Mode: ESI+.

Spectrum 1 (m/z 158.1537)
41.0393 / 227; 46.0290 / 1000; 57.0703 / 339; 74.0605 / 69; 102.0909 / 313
Ion C9H20NO+, likely [M+H]+ of C9H19NO; structure open. Likely class: Carboxylic acids and derivatives. tR 5 s.
Peak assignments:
102.0909 = C5H12NO+ (C4H8 lost)
74.0605 = C3H8NO+ (C6H12 lost)
57.0703 = C4H9+ (C5H11NO lost)
46.0290 = CH4NO+ (C8H16 lost)
41.0393 = C3H5+ (C6H15NO lost)

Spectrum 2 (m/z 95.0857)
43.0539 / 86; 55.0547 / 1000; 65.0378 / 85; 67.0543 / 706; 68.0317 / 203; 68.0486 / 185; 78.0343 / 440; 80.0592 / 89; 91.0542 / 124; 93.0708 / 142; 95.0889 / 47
Ion formula C7H11+; adduct and structure open. tR 13 s.
Peak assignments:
67.0543 = C5H7+ (C2H4 lost)
65.0378 = C5H5+ (C2H6 lost)
55.0547 = C4H7+ (C3H4 lost)
43.0539 = C3H7+ (C4H4 lost)

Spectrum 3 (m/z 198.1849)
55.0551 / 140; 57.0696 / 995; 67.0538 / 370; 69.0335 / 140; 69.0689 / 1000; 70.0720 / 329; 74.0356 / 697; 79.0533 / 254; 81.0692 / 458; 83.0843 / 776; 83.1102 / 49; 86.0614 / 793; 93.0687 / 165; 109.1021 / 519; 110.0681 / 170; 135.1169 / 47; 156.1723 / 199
Ion formula C12H24NO+; adduct and structure open. tR 29 s.
Peak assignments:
135.1169 = C10H15+ (C2H9NO lost)
109.1021 = C8H13+ (C4H11NO lost)
81.0692 = C6H9+ (C6H15NO lost)
79.0533 = C6H7+ (C6H17NO lost)
69.0689 = C5H9+ (C7H15NO lost)
69.0335 = C4H5O+ (C8H19N lost)
67.0538 = C5H7+ (C7H17NO lost)
57.0696 = C4H9+ (C8H15NO lost)
55.0551 = C4H7+ (C8H17NO lost)

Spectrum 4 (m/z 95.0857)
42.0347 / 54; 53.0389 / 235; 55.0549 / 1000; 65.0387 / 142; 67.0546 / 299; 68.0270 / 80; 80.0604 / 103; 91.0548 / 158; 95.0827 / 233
Ion formula C7H11+; adduct and structure open. tR 47 s.
Peak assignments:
67.0546 = C5H7+ (C2H4 lost)
65.0387 = C5H5+ (C2H6 lost)
55.0549 = C4H7+ (C3H4 lost)
53.0389 = C4H5+ (C3H6 lost)

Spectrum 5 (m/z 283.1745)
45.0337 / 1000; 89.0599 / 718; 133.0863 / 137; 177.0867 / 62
[M+H]+ of C12H26O7: Hexaethylene glycol, OCCOCCOCCOCCOCCOCCO, or an isomer much like it. Likely class: Organooxygen compounds. tR 50 s.
Ranked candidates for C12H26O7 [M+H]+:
Hexaethylene glycol, OCCOCCOCCOCCOCCOCCO, p=0.48
other, p=0.52
Peak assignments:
133.0863 = C6H13O3+ (C6H14O4 lost)
89.0599 = C4H9O2+ (C8H18O5 lost)
45.0337 = C2H5O+

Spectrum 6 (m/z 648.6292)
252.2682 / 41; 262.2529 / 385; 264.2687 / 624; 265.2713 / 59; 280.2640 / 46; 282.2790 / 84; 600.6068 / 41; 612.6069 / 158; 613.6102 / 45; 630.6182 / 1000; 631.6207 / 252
[M+H]+ of Cer 42:2;O2, C42H81NO3 (rule-based lipid annotation). Only the total of carbons and double bonds is known. tR 56 s.
Peak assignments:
630.6182 = C42H80NO2+ (H2O lost)
612.6069 = C42H78NO+ (2 H2O lost)
600.6068 = C41H78NO+ (CH4O2 lost)
282.2790 = C18H36NO+
280.2640 = C18H34NO+
264.2687 = C18H34N+
262.2529 = C18H32N+
252.2682 = C17H34N+

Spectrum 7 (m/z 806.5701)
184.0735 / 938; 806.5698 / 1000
[M+H]+ of PC 38:6, C46H80NO8P. tR 63 s.
Peak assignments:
806.5698 = C46H81NO8P+ precursor
184.0735 = C5H15NO4P+

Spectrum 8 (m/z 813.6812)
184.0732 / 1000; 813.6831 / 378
Level 3: SM 42:2;O2 | C47H93N2O6P | [M+H]+. tR 69 s.
Peak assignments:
813.6831 = C47H94N2O6P+ precursor
184.0732 = C5H15NO4P+

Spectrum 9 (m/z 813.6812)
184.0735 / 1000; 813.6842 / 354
Level 3: SM 42:2;O2 | C47H93N2O6P | [M+H]+. Only the total of carbons and double bonds is known. tR 72 s.
Peak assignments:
813.6842 = C47H94N2O6P+ precursor
184.0735 = C5H15NO4P+

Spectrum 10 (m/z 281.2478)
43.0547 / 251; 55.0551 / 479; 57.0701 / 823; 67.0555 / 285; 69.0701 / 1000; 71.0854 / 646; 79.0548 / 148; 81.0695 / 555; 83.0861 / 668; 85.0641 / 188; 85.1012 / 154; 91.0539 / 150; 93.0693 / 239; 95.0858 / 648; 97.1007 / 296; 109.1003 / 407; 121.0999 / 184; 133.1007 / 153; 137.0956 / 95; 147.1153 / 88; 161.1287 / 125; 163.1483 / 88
Ion formula C18H33O2+; adduct and structure open. tR 74 s.
Peak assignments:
163.1483 = C12H19+ (C6H14O2 lost)
137.0956 = C9H13O+ (C9H20O lost)
133.1007 = C10H13+ (C8H20O2 lost)
109.1003 = C8H13+ (C10H20O2 lost)
97.1007 = C7H13+ (C11H20O2 lost)
95.0858 = C7H11+ (C11H22O2 lost)
93.0693 = C7H9+ (C11H24O2 lost)
91.0539 = C7H7+ (C11H26O2 lost)
85.1012 = C6H13+ (C12H20O2 lost)
85.0641 = C5H9O+ (C13H24O lost)
83.0861 = C6H11+ (C12H22O2 lost)
81.0695 = C6H9+
79.0548 = C6H7+
71.0854 = C5H11+
69.0701 = C5H9+
57.0701 = C4H9+
55.0551 = C4H7+
43.0547 = C3H7+

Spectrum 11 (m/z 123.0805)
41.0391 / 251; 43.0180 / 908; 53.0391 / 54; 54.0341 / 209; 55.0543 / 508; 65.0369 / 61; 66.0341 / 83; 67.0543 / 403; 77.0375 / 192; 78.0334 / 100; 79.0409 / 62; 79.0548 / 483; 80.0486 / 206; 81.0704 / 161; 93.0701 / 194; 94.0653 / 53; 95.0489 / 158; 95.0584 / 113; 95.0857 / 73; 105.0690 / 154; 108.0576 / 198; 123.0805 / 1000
Ion formula C8H11O+; adduct and structure open. tR 84 s.
Peak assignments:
123.0805 = C8H11O+ precursor
108.0576 = C7H8O+•
105.0690 = C8H9+ (H2O lost)
95.0857 = C7H11+ (CO lost)
95.0489 = C6H7O+ (C2H4 lost)
93.0701 = C7H9+ (CH2O lost)
81.0704 = C6H9+ (C2H2O lost)
79.0548 = C6H7+ (C2H4O lost)
67.0543 = C5H7+ (C3H4O lost)
55.0543 = C4H7+ (C4H4O lost)
53.0391 = C4H5+ (C4H6O lost)
43.0180 = C2H3O+ (C6H8 lost)
41.0391 = C3H5+ (C5H6O lost)

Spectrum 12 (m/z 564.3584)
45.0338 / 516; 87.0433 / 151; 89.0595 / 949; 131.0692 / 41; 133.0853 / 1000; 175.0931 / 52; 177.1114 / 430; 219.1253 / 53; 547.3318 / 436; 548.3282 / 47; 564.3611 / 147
[M+NH4]+ of C24H50O13. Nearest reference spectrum dodecaethylene glycol, C(COCCOCCO)OCCOCCOCCOCCOCCOCCOCCOCCOCCO; the fit is partial, so an isomer is as likely. tR 109 s.
Peak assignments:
564.3611 = C24H54NO13+ precursor
547.3318 = C24H51O13+ (NH3 lost)
177.1114 = C8H17O4+
133.0853 = C6H13O3+
89.0595 = C4H9O2+
87.0433 = C4H7O2+

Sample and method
Sample origin: Homo sapiens
Instrument: 6545 Q-TOF LC/MS
Sample metadata: dose: 2 uL injection
Title: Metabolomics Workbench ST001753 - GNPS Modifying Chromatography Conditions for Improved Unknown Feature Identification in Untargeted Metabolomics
